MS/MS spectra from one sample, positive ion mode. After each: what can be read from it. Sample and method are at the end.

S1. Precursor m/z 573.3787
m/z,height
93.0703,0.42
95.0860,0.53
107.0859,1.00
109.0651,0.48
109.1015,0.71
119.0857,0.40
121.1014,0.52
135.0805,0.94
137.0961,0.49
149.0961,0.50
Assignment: Main product ions: 135.0805 C9H11O+, 107.0859 C8H11+. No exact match. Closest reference: alisol A 24-acetate, CC(=O)OC(C(O)CC(C)C1=C2CC(O)C3C4(C)CCC(=O)C(C)(C)C4CCC3(C)C2(C)CC1)C(C)(C)O ([M+H-H2O]+ 515.3731), shifted by +58.0055 (+C2H2O2). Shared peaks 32, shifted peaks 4. Ion formula C34H53O7+. The link is tentative. Eluted at 640 s.

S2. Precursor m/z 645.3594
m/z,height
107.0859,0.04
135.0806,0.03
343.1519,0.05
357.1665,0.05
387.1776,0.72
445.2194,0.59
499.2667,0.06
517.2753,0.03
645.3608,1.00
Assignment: Not annotated. Eluted at 621 s.

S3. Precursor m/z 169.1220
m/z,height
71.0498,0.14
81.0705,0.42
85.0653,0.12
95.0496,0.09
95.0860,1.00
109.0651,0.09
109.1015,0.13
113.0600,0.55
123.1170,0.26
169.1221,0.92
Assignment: Ion C10H17O2+, likely [M+H]+ of C10H16O2; structure open. Estimated probability 0.95. Eluted at 643 s.

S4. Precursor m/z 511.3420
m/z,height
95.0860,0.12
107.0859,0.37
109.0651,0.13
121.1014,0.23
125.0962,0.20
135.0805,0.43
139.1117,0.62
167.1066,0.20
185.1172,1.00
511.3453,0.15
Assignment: The ion is C32H47O5+. Estimated probability 1.00. Eluted at 650 s.

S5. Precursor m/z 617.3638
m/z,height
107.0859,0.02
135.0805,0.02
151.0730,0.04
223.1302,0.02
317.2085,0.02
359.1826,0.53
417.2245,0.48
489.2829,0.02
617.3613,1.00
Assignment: Not annotated. Eluted at 647 s.

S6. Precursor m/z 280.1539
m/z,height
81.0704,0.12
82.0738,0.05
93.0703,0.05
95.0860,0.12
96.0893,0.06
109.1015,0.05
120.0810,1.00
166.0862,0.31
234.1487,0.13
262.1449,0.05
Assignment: The ion is C15H22NO4+. Likely class: Carboxylic acids and derivatives. Estimated probability 1.00. Eluted at 626 s.

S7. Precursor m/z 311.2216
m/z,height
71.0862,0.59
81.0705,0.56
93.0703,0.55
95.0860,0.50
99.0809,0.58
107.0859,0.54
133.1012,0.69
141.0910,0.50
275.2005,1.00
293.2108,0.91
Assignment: The ion is C18H31O4+. Estimated probability 1.00. Eluted at 628 s.

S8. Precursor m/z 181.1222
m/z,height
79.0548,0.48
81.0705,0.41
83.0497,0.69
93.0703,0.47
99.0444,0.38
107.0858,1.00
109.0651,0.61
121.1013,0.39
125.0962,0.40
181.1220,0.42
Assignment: The ion is C11H17O2+. Estimated probability 1.00. Eluted at 651 s.

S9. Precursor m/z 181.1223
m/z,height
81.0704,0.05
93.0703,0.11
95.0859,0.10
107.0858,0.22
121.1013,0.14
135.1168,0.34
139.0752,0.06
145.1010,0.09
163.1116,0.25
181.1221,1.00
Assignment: Peaks explained: 163.1116 C11H15O+, 135.1168 C10H15+. [M+H]+ of Dihydroactinidiolide (C11H16O2); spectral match. CC1(C)CCCC2(C)OC(=O)C=C12. (Organoheterocyclic compounds > Benzofurans). Eluted at 625 s.

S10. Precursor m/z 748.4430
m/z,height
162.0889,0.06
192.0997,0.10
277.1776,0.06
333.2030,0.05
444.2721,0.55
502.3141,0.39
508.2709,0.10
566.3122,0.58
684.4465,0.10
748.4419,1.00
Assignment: Unassigned. Eluted at 639 s.

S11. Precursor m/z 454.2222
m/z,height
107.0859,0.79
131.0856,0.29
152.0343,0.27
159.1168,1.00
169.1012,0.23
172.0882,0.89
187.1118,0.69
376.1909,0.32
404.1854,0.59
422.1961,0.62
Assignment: The ion is C26H32NO6+. Estimated probability 0.94. Eluted at 650 s.

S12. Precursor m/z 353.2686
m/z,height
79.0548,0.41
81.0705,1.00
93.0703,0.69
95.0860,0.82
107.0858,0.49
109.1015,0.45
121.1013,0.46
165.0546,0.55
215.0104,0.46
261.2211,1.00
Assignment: [M+H]+ of MG 18:3, C21H36O4. Estimated probability 0.91. Eluted at 626 s.

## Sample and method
Species: Streptomyces scabies
Instrument: Q Exactive
Medium: OBA
Extract: methanol
Genotype: wild type
Study: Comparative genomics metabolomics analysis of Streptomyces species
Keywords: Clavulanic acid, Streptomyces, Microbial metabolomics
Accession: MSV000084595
